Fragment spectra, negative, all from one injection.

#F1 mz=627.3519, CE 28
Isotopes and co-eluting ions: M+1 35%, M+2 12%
> 25 %: 152.9962 [C3H6O5P-]	241.0122 [C6H10O8P-]	311.2966 [C20H39O2-]	627.3515 [C29H56O12P- (precursor)] | ≤ 25 %: 57.0348 [C3H5O-]	59.0140 [C2H3O2-]	61.9882	78.9588 [O3P-]	96.9698 [H2O4P-]	213.0910 [C7H18O5P-]	255.2343 [C16H31O2-]	312.3003	315.0505	423.3858 [C27H51O3-]	447.2880 [C23H44O6P-]
-> lysophosphatidylinositol; LPI 20:0; C29H57O12P; [M-H]-. Branching and the place of the chain on the backbone are not determined. Eluted at 6.7 min.

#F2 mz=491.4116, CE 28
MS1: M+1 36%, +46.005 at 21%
> 25 %: 447.4223 [C30H55O2- (loss of CO2)]	491.4116 [C31H55O4- (precursor)] | ≤ 25 %: 57.0349 [C3H5O-]	61.9882	255.2338 [C16H31O2-]	283.2648 [C18H35O2-]	297.2818	448.4263	473.4020 [C31H53O3- (loss of H2O)]
-> The ion is C31H55O4-. Class: Fatty Acyls. Confidence 1.00. Eluted at 6.8 min.

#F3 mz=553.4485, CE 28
> 25 %: 57.0348 [C3H5O-]	59.0141 [C2H3O2-]	423.3870	493.4283 [C31H57O4- (loss of C2H4O2)]	535.4743 | ≤ 25 %: 61.9881	68.9947	73.0287 [C3H5O2-]	87.0086 [C3H3O3-]	89.0245 [C3H5O3-]	89.9906	99.0455 [C5H7O2-]	112.9858	113.0610 [C6H9O2-]	128.1152	129.0561 [C6H9O3-]	152.8408	155.1378	255.2335 [C16H31O2-]	277.1223	381.3376 [C24H45O3-]	393.3745 [C26H49O2-]	395.3535 [C25H47O3-]	437.4011 [C28H53O3-]	439.3807 [C27H51O4-]	479.4129 [C30H55O4- (loss of C3H6O2)]	494.4326	495.4383	517.4552	523.4451
-> The ion is C33H61O6-. Confidence 0.93. Eluted at 6.8 min.

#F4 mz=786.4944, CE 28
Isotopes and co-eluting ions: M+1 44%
> 25 %: 249.1863 [C16H25O2-]	281.2487 [C18H33O2-]	293.1766 [C17H25O4-]	325.2029 [C18H29O5-]	786.4941 [C41H73NO11P- (precursor)] | ≤ 25 %: 78.9587	140.0122	196.0384 [C5H11NO5P-]	255.2333 [C16H31O2-]	275.1657 [C17H23O3-]	281.2137 [C17H29O3-]	282.2526	294.1799	307.1931 [C18H27O4-]	326.2065
-> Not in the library, but it fragments like PE 34:3;O3 offset by +26.0157 = +C2H2. Formula C41H74NO11P, [M-H]-. Reads as C2H2 more (two carbons and a double bond). Treat the relationship as a lead only. Eluted at 6.8 min.

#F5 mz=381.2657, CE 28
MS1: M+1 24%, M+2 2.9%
> 25 %: 99.0455 [C5H7O2-]	255.2333 [C16H31O2-]	307.2653 [C20H35O2- (loss of C2H2O3)]	381.2641 [C22H37O5- (precursor)] | ≤ 25 %: 71.0494 [C4H7O-]	81.0343 [C5H5O-]	116.0721	117.0756	237.2228 [C16H29O-]	256.2367	291.2698 [C20H35O- (loss of C2H2O4)]	293.2856 [C20H37O- (loss of C2O4)]	305.2508	319.2643 [C21H35O2- (loss of CH2O3)]	337.2758 [C21H37O3- (loss of CO2)]
-> Likely formula C22H38O5 ([M-H]-, ion C22H37O5-). Confidence 0.90. Eluted at 6.7 min.

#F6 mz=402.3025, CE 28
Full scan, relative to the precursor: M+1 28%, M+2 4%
> 25 %: 164.0720 [C9H10NO2-]	402.3022 [C25H40NO3- (precursor)] | ≤ 25 %: 91.0556 [C7H7-]	147.0455 [C9H7O2-]	254.2492 [C16H32NO-]	266.2501 [C17H32NO-]
-> The ion is C25H40NO3-. Class: Carboxylic acids and derivatives. Confidence 1.00. Eluted at 6.6 min.

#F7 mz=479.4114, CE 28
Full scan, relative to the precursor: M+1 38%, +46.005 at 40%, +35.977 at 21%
> 25 %: 283.2648 [C18H35O2-]	437.4006 [C28H53O3- (loss of C2H2O)]	479.4116 [C30H55O4- (precursor)] | ≤ 25 %: 57.0348 [C3H5O-]	61.9883	73.0289 [C3H5O2-]	78.9585	196.0382	255.2341 [C16H31O2-]	363.3647 [C25H47O-]	407.3537 [C26H47O3- (loss of C4H8O)]	421.3689 [C27H49O3- (loss of C3H6O)]	435.4200 [C29H55O2- (loss of CO2)]	438.4044	461.4007 [C30H53O3- (loss of H2O)]
-> The ion is C30H55O4-. Confidence 0.99. Eluted at 6.7 min.

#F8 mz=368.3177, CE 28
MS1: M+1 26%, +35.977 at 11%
> 25 %: 130.0877 [C6H12NO2-]	368.3185 [C22H42NO3- (precursor)] | ≤ 25 %: 113.0248 [C5H5O3-]	255.2328 [C16H31O2-]	324.3304
-> Likely formula C22H43NO3 ([M-H]-, ion C22H42NO3-). Class: Carboxylic acids and derivatives. Confidence 0.98. Eluted at 6.8 min.
Chance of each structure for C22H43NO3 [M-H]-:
Leu-C16:0, CCCCCCCCCCCCCCCC(=O)NC(CC(C)C)C(=O)O, p=30%
N-Palmitoyl isoleucine, CCCCCCCCCCCCCCCC(=O)NC(C(=O)O)C(C)CC, p=12%
something else, p=58%

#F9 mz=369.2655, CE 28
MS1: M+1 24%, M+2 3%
> 25 %: 113.0248 [C5H5O3-]	255.2334 [C16H31O2-]	369.2628 [C21H37O5- (precursor)] | ≤ 25 %: 85.0295 [C4H5O2-]	256.2369
-> The ion is C21H37O5-. Class: Fatty Acyls. Confidence 1.00. Eluted at 6.6 min.

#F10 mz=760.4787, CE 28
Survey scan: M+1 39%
> 25 %: 249.1864 [C16H25O2-]	255.2334 [C16H31O2-]	293.1764 [C17H25O4-]	325.2028 [C18H29O5-] | ≤ 25 %: 61.9882	78.9590 [O3P-]	140.0119 [C2H7NO4P-]	196.0388 [C5H11NO5P-]	209.1185 [C12H17O3-]	256.2369	275.1646 [C17H23O3-]	281.2131 [C17H29O3-]	283.2642 [C18H35O2-]	294.1800	307.1929 [C18H27O4-]	326.2055	700.4550 [C37H67NO9P- (loss of C2H4O2)]
-> Likely formula C39H72NO11P ([M-H]-, ion C39H71NO11P-). Class: Glycerophospholipids. Confidence 0.94. Eluted at 6.8 min.

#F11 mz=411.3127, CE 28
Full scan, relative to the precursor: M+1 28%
> 25 %: 255.2334 [C16H31O2-] | ≤ 25 %: 256.2367	393.3406
-> Formula only (level 4): ion C24H43O5-; adduct uncertain. Eluted at 6.7 min.

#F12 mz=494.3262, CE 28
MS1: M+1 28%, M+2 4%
> 25 %: 297.2808 [C19H37O2-]	494.3262 [C24H49NO7P- (precursor)] | ≤ 25 %: 196.0382 [C5H11NO5P-]	298.2844
-> LPE 19:0, C24H50NO7P, [M-H]-; lysophosphatidylethanolamine by its class-specific fragments. Eluted at 6.8 min.

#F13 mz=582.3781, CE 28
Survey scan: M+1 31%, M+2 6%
> 25 %: 297.2809 [C19H37O2-]	522.3575 [C26H53NO7P- (loss of C2H4O2)] | ≤ 25 %: 224.0698 [C7H15NO5P-]	298.2842	523.3629	582.3774 [C28H57NO9P- (precursor)]
-> LPC 19:0, C27H56NO7P, [M+HCOO]-; lysophosphatidylcholine by its class-specific fragments. Eluted at 6.7 min.

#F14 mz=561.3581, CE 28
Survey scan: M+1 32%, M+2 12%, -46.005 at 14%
> 25 %: 146.0826 [C6H12NO3-]	277.1232 | ≤ 25 %: 61.9882	70.0292 [C3H4NO-]	130.0335 [C5H8NOS-]	147.0601 [C5H11N2OS-]	217.1198 [C9H17N2O4-]	254.2493 [C16H32NO-]	255.2329 [C16H31O2-]	259.1118 [C11H19N2O3S-]	278.1264	314.2548	515.3546 [C27H51N2O5S- (loss of CH2O2)]
-> The ion is C28H53N2O7S-. Confidence 0.91. Eluted at 6.8 min.

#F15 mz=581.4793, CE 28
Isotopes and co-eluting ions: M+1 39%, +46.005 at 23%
> 25 %: 59.0141 [C2H3O2-]	581.4828 [C35H65O6- (precursor)] | ≤ 25 %: 57.0348 [C3H5O-]	61.9881	73.0287 [C3H5O2-]	74.0654	77.0749	87.0087 [C3H3O3-]	89.0240 [C3H5O3-]	112.9857	113.0614 [C6H9O2-]	139.8151	212.8325	255.2323 [C16H31O2-]	279.1208	297.2820	300.9688	311.2960 [C20H39O2-]	372.2213	381.3375 [C24H45O3-]	409.3694 [C26H49O3-]	435.4209 [C29H55O2-]	451.4214	453.3904	477.4297	519.4746	521.4567 [C33H61O4- (loss of C2H4O2)]	522.3588	523.4680	537.4716	551.4509	563.4684 [C35H63O5- (loss of H2O)]
-> The ion is C35H65O6-. Confidence 0.98. Eluted at 6.8 min.

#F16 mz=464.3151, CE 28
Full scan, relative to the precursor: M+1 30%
> 25 %: 78.9587 [O3P-]	196.0383 [C5H11NO5P-]	464.3152 [C23H47NO6P- (precursor)] | ≤ 25 %: 140.0121 [C2H7NO4P-]	152.9960 [C3H6O5P-]	267.2697 [C18H35O-]	268.2732	403.2627 [C21H40O5P- (loss of C2H7NO)]	428.3192
-> The ion is C23H47NO6P-. Class: Glycerophospholipids. Confidence 1.00. Eluted at 6.7 min.

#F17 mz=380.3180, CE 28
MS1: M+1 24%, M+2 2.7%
> 25 %: 116.0721 [C5H10NO2-]	380.3184 [C23H42NO3- (precursor)] | ≤ 25 %: 99.0455 [C5H7O2-]	125.0248 [C6H5O3-]	255.2333 [C16H31O2-]	336.3279 [C22H42NO- (loss of CO2)]
-> Likely formula C23H43NO3 ([M-H]-, ion C23H42NO3-). Class: Carboxylic acids and derivatives. Confidence 0.98. Eluted at 6.7 min.

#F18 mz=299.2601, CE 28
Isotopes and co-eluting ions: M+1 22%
> 25 %: 253.2541 [C17H33O- (loss of CH2O2)]	299.2600 [C18H35O3- (precursor)]
-> The ion is C18H35O3-. Class: Fatty Acyls. Confidence 1.00. Eluted at 6.9 min.

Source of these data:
Sample origin: Mus musculus
MS platform: Thermo Q Exactive HF hybrid Orbitrap
Medium: standard chow diet
Material: liver
Project: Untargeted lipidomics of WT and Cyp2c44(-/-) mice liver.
